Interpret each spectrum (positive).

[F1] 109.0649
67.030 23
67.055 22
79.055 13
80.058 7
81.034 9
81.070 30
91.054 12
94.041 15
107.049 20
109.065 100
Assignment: Likely formula C7H8O ([M+H]+, ion C7H9O+). (p = 0.97). Retention 26 s.
Assigned peaks: 109.065 = C7H9O+ precursor; 94.041 = C6H6O+•; 91.054 = C7H7+ (H2O lost); 81.070 = C6H9+ (CO lost); 81.034 = C5H5O+ (C2H4 lost); 79.055 = C6H7+ (CH2O lost); 67.055 = C5H7+ (C2H2O lost)

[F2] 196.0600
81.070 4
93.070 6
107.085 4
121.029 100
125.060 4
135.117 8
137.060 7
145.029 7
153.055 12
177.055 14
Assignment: Ion formula C9H10NO4+; adduct and structure open. (p = 0.92). Retention 28 s.
Assigned peaks: 153.055 = C8H9O3+ (HNCO lost); 137.060 = C8H9O2+ (CHNO2 lost); 125.060 = C7H9O2+ (C2HNO2 lost); 121.029 = C7H5O2+ (C2H5NO2 lost); 93.070 = C7H9+; 81.070 = C6H9+

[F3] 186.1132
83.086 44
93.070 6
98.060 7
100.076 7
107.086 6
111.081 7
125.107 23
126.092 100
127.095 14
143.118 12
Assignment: Ion formula C9H16NO3+; adduct and structure open. (p = 0.99). Retention 31 s.
Assigned peaks: 126.092 = C7H12NO+ (C2H4O2 lost); 111.081 = C7H11O+ (C2H5NO2 lost); 107.086 = C8H11+ (CH5NO3 lost); 100.076 = C5H10NO+ (C4H6O2 lost); 98.060 = C5H8NO+ (C4H8O2 lost); 93.070 = C7H9+ (C2H7NO3 lost); 83.086 = C6H11+

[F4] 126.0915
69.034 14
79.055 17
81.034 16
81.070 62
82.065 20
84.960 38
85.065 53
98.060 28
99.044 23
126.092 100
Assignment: Ion formula C7H12NO+; adduct and structure open. (p = 0.94). Retention 33 s.
Assigned peaks: 126.092 = C7H12NO+ precursor; 98.060 = C5H8NO+ (C2H4 lost); 85.065 = C5H9O+ (C2H3N lost); 82.065 = C5H8N+ (C2H4O lost); 81.070 = C6H9+ (CH3NO lost); 81.034 = C5H5O+ (C2H7N lost); 79.055 = C6H7+ (CH5NO lost); 69.034 = C4H5O+ (C3H7N lost)

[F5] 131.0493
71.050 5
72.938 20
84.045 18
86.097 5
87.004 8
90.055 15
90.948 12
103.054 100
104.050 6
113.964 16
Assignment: Ion formula C9H7O+; adduct and structure open. (p = 1.00). Retention 33 s.
Assigned peaks: 103.054 = C8H7+ (CO lost)
Ranked candidates for C9H8O2 [M+H-H2O]+: Cinnamic acid, O=C(O)C=Cc1ccccc1: 0.14; not listed: 0.86

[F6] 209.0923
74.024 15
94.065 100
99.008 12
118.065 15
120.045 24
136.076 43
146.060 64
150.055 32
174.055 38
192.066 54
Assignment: [M+H]+, C10H12N2O3, Nc1ccccc1C(=O)CC(N)C(=O)O, Kynurenine [level 2]. Retention 34 s.
Assigned peaks: 192.066 = C10H10NO3+ (NH3 lost); 174.055 = C10H8NO2+ (H2O + NH3 lost); 150.055 = C8H8NO2+ (C2H5NO lost); 146.060 = C9H8NO+ (CH5NO2 lost); 136.076 = C8H10NO+ (piece *CC(=O)c1ccccc1N); 120.045 = C7H6NO+ (piece *C(=O)c1ccccc1N); 118.065 = C8H8N+ (C2H5NO3 lost); 99.008 = C4H3O3+; 94.065 = C6H8N+ (piece *c1ccccc1N); 74.024 = C2H4NO2+

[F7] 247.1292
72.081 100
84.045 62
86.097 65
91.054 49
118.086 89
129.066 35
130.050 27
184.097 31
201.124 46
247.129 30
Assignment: Likely formula C10H18N2O5 ([M+H]+, ion C10H19N2O5+). (p = 0.95). Retention 34 s.
Assigned peaks: 247.129 = C10H19N2O5+ precursor; 201.124 = C9H17N2O3+ (CH2O2 lost); 184.097 = C9H14NO3+ (CH5NO2 lost); 130.050 = C5H8NO3+; 129.066 = C5H9N2O2+; 118.086 = C5H12NO2+; 91.054 = C7H7+; 86.097 = C5H12N+; 84.045 = C4H6NO+; 72.081 = C4H10N+
Ranked candidates for C10H18N2O5 [M+H]+: gamma-glutamylvaline, CC(C)C(NC(=O)CCC(N)C(=O)O)C(=O)O: 0.25; H-glu-val-oh, CC(C)C(NC(=O)C(N)CCC(=O)O)C(=O)O: 0.07; Asp-Ile, CCC(C)C(NC(=O)C(N)CC(=O)O)C(=O)O: 0.05; 2-amino-5-[[(1S)-1-carboxybutyl]amino]-5-oxopentanoic acid, CCCC(NC(=O)CCC(N)C(=O)O)C(=O)O: 0.04; not listed: 0.59

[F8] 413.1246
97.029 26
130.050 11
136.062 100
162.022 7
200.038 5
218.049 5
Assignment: Likely formula C15H20N6O6S ([M+H]+, ion C15H21N6O6S+). Likely class: 5'-deoxyribonucleosides. (p = 0.99). Retention 34 s.
Assigned peaks: 200.038 = C8H10NO3S+; 162.022 = C5H8NO3S+; 136.062 = C5H6N5+; 130.050 = C5H8NO3+; 97.029 = C5H5O2+
Ranked candidates for C15H20N6O6S [M+H]+: CC(=O)NC(CSCC1OC(n2cnc3c(N)ncnc32)C(O)C1O)C(=O)O (in silico): 0.22; not listed: 0.78

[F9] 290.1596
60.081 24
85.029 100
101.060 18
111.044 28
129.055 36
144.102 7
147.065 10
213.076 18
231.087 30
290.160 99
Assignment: C13H23NO6, seen as [M+H]+: CAR 6:1;O2. Class: acylcarnitine. Retention 35 s.
Assigned peaks: 290.160 = C13H24NO6+ precursor; 231.087 = C10H15O6+ (C3H9N lost); 213.076 = C10H13O5+ (C3H11NO lost); 144.102 = C7H14NO2+; 129.055 = C6H9O3+; 111.044 = C6H7O2+; 101.060 = C5H9O2+; 85.029 = C4H5O2+; 60.081 = C3H10N+

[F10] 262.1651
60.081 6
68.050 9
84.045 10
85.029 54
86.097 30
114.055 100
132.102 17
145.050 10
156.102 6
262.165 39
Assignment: Level 3: CAR 5:0;O | C12H23NO5 | [M+H]+. Retention 35 s.
Assigned peaks: 262.165 = C12H24NO5+ precursor; 156.102 = C8H14NO2+; 145.050 = C6H9O4+; 132.102 = C6H14NO2+; 114.055 = C5H8NO2+; 86.097 = C5H12N+; 85.029 = C4H5O2+; 84.045 = C4H6NO+; 68.050 = C4H6N+; 60.081 = C3H10N+

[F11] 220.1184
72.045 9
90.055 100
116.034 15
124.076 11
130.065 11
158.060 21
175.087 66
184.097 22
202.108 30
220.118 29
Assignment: pantothenic acid, CC(C)(CO)C(O)C(=O)NCCC(=O)O; C9H17NO5, [M+H]+. No standard was run. (p = 0.95). Retention 35 s.
Assigned peaks: 220.118 = C9H18NO5+ precursor; 202.108 = C9H16NO4+ (H2O lost); 184.097 = C9H14NO3+ (2 H2O lost); 130.065 = C9H8N+ (H10O5 lost); 124.076 = C7H10NO+ (C2H8O4 lost); 116.034 = C4H6NO3+ (piece *C(=O)NCCC(=O)O); 90.055 = C3H8NO2+; 72.045 = C3H6NO+
Ranked candidates for C9H17NO5 [M+H]+: pantothenic acid, CC(C)(CO)C(O)C(=O)NCCC(=O)O: 0.95; not listed: 0.05

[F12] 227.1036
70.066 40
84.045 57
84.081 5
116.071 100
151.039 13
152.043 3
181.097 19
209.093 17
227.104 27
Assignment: PyroGlu-Pro, C10H14N2O4, [M+H]+, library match (level 2). SMILES O=C1CCC(C(=O)N2CCCC2C(=O)O)N1. Retention 35 s.
Assigned peaks: 227.104 = C10H15N2O4+ precursor; 209.093 = C10H13N2O3+ (H2O lost); 181.097 = C9H13N2O2+ (CH2O2 lost); 116.071 = C5H10NO2+; 84.081 = C5H10N+; 84.045 = C4H6NO+ (piece *C1CCC(=O)N1); 70.066 = C4H8N+ pyrrolinium (proline/pyrrolidine immonium)

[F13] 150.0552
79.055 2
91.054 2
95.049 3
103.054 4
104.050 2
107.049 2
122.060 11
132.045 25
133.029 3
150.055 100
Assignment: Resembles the [M+H-H2O]+ spectrum of Tropic acid (O=C(O)C(CO)c1ccccc1, m/z 149.0597); the precursor differs by +N -CH. That gives C8H8NO2+. The formula is firmer than the structure. Retention 36 s.
Assigned peaks: 150.055 = C8H8NO2+ precursor; 133.029 = C8H5O2+ (NH3 lost); 132.045 = C8H6NO+ (H2O lost); 122.060 = C7H8NO+ (CO lost); 107.049 = C7H7O+ (HNCO lost); 104.050 = C7H6N+ (CH2O2 lost); 91.054 = C7H7+ (CHNO2 lost); 79.055 = C6H7+ (C2HNO2 lost)

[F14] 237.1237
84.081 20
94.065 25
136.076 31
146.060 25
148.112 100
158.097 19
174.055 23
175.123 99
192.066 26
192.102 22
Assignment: Ion formula C12H17N2O3+; adduct and structure open. (p = 1.00). Retention 37 s.
Assigned peaks: 192.102 = C11H14NO2+ (CH3NO lost); 192.066 = C10H10NO3+ (C2H7N lost); 175.123 = C11H15N2+ (CH2O3 lost); 174.055 = C10H8NO2+ (C2H9NO lost); 158.097 = C11H12N+ (CH5NO3 lost); 148.112 = C10H14N+ (C2H3NO3 lost); 146.060 = C9H8NO+ (C3H9NO2 lost); 136.076 = C8H10NO+; 94.065 = C6H8N+; 84.081 = C5H10N+
Ranked candidates for C12H18N2O4 [M+H-H2O]+: pyrraline, NC(CCCCn1c(C=O)ccc1CO)C(=O)O: 0.25; not listed: 0.75

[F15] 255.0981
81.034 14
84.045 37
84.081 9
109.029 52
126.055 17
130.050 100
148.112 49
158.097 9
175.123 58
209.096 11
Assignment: Ion formula C11H15N2O5+; adduct and structure open. Likely class: Carboxylic acids and derivatives. (p = 1.00). Retention 39 s.
Assigned peaks: 148.112 = C10H14N+; 130.050 = C5H8NO3+; 126.055 = C6H8NO2+; 109.029 = C6H5O2+; 84.081 = C5H10N+; 84.045 = C4H6NO+; 81.034 = C5H5O+

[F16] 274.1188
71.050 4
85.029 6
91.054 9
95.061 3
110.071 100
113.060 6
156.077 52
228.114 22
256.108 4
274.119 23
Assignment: Level 2: C14H15N3O3 | [M+H]+ | O=C(Cc1ccccc1)NC(Cc1cnc[nH]1)C(=O)O. Retention 40 s.
Assigned peaks: 274.119 = C14H16N3O3+ precursor; 256.108 = C14H14N3O2+ (H2O lost); 228.114 = C13H14N3O+ (CH2O2 lost); 156.077 = C6H10N3O2+ (piece *NC(Cc1cnc[nH]1)C(=O)O); 110.071 = C5H8N3+ histidine immonium; 95.061 = C5H7N2+; 91.054 = C7H7+ benzyl/tropylium

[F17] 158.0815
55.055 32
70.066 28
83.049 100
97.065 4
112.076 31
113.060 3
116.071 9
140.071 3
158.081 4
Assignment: Likely formula C7H11NO3 ([M+H]+, ion C7H12NO3+). (p = 0.91). Retention 42 s.
Assigned peaks: 158.081 = C7H12NO3+ precursor; 116.071 = C5H10NO2+ (C2H2O lost); 112.076 = C6H10NO+ (CH2O2 lost); 97.065 = C6H9O+ (CH3NO2 lost); 83.049 = C5H7O+ (C2H5NO2 lost); 70.066 = C4H8N+ (C3H4O3 lost); 55.055 = C4H7+
Ranked candidates for C7H11NO3 [M+H]+: Tiglylglycine, CC=C(C)C(=O)NCC(=O)O: 0.18; CC(C)=CC(=O)NCC(=O)O: 0.07; not listed: 0.75

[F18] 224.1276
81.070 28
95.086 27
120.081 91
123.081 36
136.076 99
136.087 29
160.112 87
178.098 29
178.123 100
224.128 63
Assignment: Ion formula C12H18NO3+; adduct and structure open. (p = 1.00). Retention 42 s.
Assigned peaks: 224.128 = C12H18NO3+ precursor; 178.123 = C11H16NO+ (CH2O2 lost); 160.112 = C11H14N+ (CH2O2 + H2O lost); 136.076 = C8H10NO+ (C4H8O2 lost); 123.081 = C8H11O+; 120.081 = C8H10N+; 95.086 = C7H11+; 81.070 = C6H9+

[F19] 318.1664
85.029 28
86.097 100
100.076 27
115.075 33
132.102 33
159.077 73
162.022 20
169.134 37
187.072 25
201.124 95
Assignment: Likely formula C13H23N3O6 ([M+H]+, ion C13H24N3O6+). (p = 0.93). Retention 42 s.
Assigned peaks: 201.124 = C9H17N2O3+; 187.072 = C7H11N2O4+; 169.134 = C9H17N2O+; 159.077 = C6H11N2O3+; 132.102 = C6H14NO2+; 115.075 = C6H11O2+; 100.076 = C5H10NO+; 86.097 = C5H12N+; 85.029 = C4H5O2+

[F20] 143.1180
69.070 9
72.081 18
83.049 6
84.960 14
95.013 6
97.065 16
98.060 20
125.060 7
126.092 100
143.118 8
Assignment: Ion formula C7H15N2O+; adduct and structure open. (p = 1.00). Retention 42 s.
Assigned peaks: 143.118 = C7H15N2O+ precursor; 126.092 = C7H12NO+ (NH3 lost); 98.060 = C5H8NO+ (C2H7N lost); 97.065 = C6H9O+ (CH6N2 lost); 83.049 = C5H7O+ (C2H8N2 lost); 72.081 = C4H10N+ (C3H5NO lost); 69.070 = C5H9+ (C2H6N2O lost)

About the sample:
Sample origin: Homo sapiens
Mass spectrometer: Q Exactive
Clinical group: healthy
Material: urine
Extract: methanol
Method: C18 positive ESI, Q Exactive
Title: Amerindians UrbanizationGradient
